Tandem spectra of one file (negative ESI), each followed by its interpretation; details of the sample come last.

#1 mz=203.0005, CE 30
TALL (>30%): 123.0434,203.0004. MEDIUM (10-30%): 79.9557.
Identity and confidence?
C7H7O5S-; most likely C7H8O5S as [M-H]-. No structure assigned. Likely class: Organic sulfuric acids and derivatives. Estimated probability 1.00. Retention 0.9 min.
Annotated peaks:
- 203.0004 precursor
- 123.0434 C7H7O2- (SO3 lost)

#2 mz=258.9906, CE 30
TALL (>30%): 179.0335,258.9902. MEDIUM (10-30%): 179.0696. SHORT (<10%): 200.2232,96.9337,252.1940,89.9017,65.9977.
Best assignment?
Composition C9H7O7S-; not identified further. Estimated probability 0.91. Retention 1.0 min.
Annotated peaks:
- 258.9902 precursor
- 179.0335 C9H7O4- (SO3 lost)
Chance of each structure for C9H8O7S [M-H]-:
- Caffeic acid 4-O-sulfate, O=C(O)C=Cc1ccc(OS(=O)(=O)O)c(O)c1 (0.11)
- caffeic acid 3-sulfate, O=C(O)C=Cc1ccc(O)c(OS(=O)(=O)O)c1 (0.08)
- something else (0.81)

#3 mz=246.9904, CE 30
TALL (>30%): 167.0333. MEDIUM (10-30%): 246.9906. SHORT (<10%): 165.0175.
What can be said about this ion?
C8H7O7S-; most likely C8H8O7S as [M-H]-. No structure assigned. Estimated probability 0.86. Retention 1.0 min.
Annotated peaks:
- 246.9906 precursor
- 167.0333 C8H7O4- (SO3 lost)
- 165.0175 C8H5O4- (H2O3S lost)
Chance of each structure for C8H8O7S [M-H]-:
- 2,4-dihydroxyacetophenone-5-O-sulfate, CC(=O)c1cc(OS(=O)(=O)O)c(O)cc1O (0.13)
- 4-methoxy-3-(sulfooxy)benzoic acid, COc1ccc(C(=O)O)cc1OS(=O)(=O)O (0.03)
- something else (0.84)

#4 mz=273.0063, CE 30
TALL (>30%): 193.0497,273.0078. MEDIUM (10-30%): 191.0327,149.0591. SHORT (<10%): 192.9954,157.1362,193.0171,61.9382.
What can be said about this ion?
C10H9O7S-; most likely C10H10O7S as [M-H]-. No structure assigned. Estimated probability 0.99. Retention 1.0 min.
Annotated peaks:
- 273.0078 precursor
- 193.0497 C10H9O4- (SO3 lost)
- 192.9954 C9H5O3S- (CH4O4 lost)
- 191.0327 C10H7O4- (H2O3S lost)
- 149.0591 C9H9O2-

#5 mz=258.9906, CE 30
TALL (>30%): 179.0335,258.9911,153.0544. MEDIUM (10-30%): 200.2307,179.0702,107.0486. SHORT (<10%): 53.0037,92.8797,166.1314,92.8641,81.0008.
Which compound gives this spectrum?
C9H7O7S-; most likely C9H8O7S as [M-H]-. No structure assigned. Estimated probability 0.98. Retention 1.1 min.
Annotated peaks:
- 258.9911 precursor
- 179.0335 C9H7O4- (SO3 lost)
- 107.0486 C7H7O-

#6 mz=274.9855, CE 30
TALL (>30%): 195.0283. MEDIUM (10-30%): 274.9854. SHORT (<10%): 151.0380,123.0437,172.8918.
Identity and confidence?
C9H7O8S-; most likely C9H8O8S as [M-H]-. No structure assigned. Estimated probability 1.00. Retention 1.2 min.
Annotated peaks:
- 274.9854 precursor
- 195.0283 C9H7O5- (SO3 lost)
- 151.0380 C8H7O3-
Chance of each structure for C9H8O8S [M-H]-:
- 3-[4-hydroxy-3-(sulfooxy)phenyl]-2-oxopropanoic acid, O=C(O)C(=O)Cc1ccc(O)c(OS(=O)(=O)O)c1 (0.13)
- 3-(4,5-dihydroxy-2-sulfooxyphenyl)prop-2-enoic acid, O=C(O)C=Cc1cc(O)c(O)cc1OS(=O)(=O)O (0.03)
- something else (0.84)

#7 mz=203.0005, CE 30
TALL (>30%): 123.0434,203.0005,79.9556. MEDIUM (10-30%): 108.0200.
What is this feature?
C7H7O5S-; most likely C7H8O5S as [M-H]-. No structure assigned. Likely class: Organic sulfuric acids and derivatives. Estimated probability 0.99. Retention 1.2 min.
Annotated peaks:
- 203.0005 precursor
- 123.0434 C7H7O2- (SO3 lost)
Chance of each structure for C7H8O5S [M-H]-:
- 2-Methoxyphenol sulfate, COc1ccccc1OS(=O)(=O)O (0.26)
- 3-Methoxyphenol sulfate, COc1cccc(OS(=O)(=O)O)c1 (0.07)
- something else (0.67)

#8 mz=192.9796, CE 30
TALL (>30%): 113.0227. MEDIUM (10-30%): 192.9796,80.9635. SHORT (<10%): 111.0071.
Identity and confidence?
Ion formula probably C5H5O6S-. Estimated probability 0.64. Retention 1.2 min.
Annotated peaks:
- 192.9796 precursor
- 113.0227 C5H5O3- (SO3 lost)
- 111.0071 C5H3O3- (H2O3S lost)
- 80.9635 HO3S-

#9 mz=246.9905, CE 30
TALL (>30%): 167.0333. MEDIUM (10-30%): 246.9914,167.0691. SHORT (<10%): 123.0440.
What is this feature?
C8H7O7S-; most likely C8H8O7S as [M-H]-. No structure assigned. Estimated probability 0.99. Retention 1.2 min.
Annotated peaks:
- 246.9914 precursor
- 167.0333 C8H7O4- (SO3 lost)
- 123.0440 C7H7O2-
Chance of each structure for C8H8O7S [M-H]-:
- 2-[4-hydroxy-3-(sulfooxy)phenyl]acetic acid, O=C(O)Cc1ccc(O)c(OS(=O)(=O)O)c1 (0.12)
- vanillic acid sulfateacid lactone, COc1cc(C(=O)O)ccc1OS(=O)(=O)O (0.07)
- 4-methoxy-3-(sulfooxy)benzoic acid, COc1ccc(C(=O)O)cc1OS(=O)(=O)O (0.05)
- something else (0.76)

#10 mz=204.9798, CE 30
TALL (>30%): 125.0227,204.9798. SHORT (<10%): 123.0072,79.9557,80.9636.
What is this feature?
C6H5O6S-; most likely C6H6O6S as [M-H]-. No structure assigned. Likely class: Organic sulfuric acids and derivatives. Estimated probability 1.00. Retention 1.2 min.
Annotated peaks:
- 204.9798 precursor
- 125.0227 C6H5O3- (SO3 lost)
- 80.9636 HO3S-
Chance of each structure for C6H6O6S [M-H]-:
- Pyrogallol-2-O-sulfate, O=S(=O)(O)Oc1c(O)cccc1O (0.06)
- 4-hydroxycatechol sulfate, O=S(=O)(O)Oc1cc(O)ccc1O (0.06)
- Pyrogallol-1-O-sulphate, O=S(=O)(O)Oc1cccc(O)c1O (0.04)
- (3,4-dihydroxyphenyl) hydrogen sulfate, O=S(=O)(O)Oc1ccc(O)c(O)c1 (in silico) (0.04)
- something else (0.80)

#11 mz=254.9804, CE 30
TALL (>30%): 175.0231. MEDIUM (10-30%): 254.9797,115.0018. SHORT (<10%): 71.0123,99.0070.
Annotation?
C6H7O9S-; most likely C6H8O9S as [M-H]-. No structure assigned. Estimated probability 0.99. Retention 1.4 min.
Annotated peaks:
- 254.9797 precursor
- 175.0231 C6H7O6- (SO3 lost)
- 115.0018 C4H3O4-
Chance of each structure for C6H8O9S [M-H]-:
- ascorbic acid 2-sulfate, O=C1OC(C(O)CO)C(O)=C1OS(=O)(=O)O (0.24)
- Ascorbic acid 3-sulfate, O=C1OC(C(O)CO)C(OS(=O)(=O)O)=C1O (0.08)
- something else (0.68)

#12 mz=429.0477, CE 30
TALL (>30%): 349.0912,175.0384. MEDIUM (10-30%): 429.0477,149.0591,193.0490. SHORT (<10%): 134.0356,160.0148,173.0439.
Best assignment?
C17H17O11S-; most likely C17H18O11S as [M-H]-. No structure assigned. Likely class: Cinnamic acids and derivatives. Estimated probability 0.98. Retention 1.4 min.
Annotated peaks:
- 429.0477 precursor
- 349.0912 C17H17O8- (SO3 lost)
- 193.0490 C10H9O4-
- 175.0384 C10H7O3-
- 149.0591 C9H9O2-
Chance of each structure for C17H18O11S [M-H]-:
- COc1cc(C=CC(=O)OC2CC3(O)CC(OC3=O)C2O)ccc1OS(=O)(=O)O (in silico) (0.13)
- COc1cc(C=CC(=O)OC2C(O)CC3(O)CC2OC3=O)ccc1OS(=O)(=O)O (in silico) (0.04)
- COc1cc(C=CC(=O)OC2CC(C(=O)O)=CC(O)C2OS(=O)(=O)O)ccc1O (in silico) (0.03)
- something else (0.80)

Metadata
Sample origin: Homo sapiens
Mass spectrometer: Thermo Q Exactive Plus Orbitrap
Study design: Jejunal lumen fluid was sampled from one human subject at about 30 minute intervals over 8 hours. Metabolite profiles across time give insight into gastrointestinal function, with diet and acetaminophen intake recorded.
This injection: method: HILIC, negative mode; time: time point 4; material: jejunum lumen supernatant; factor: Time point 4
Dataset: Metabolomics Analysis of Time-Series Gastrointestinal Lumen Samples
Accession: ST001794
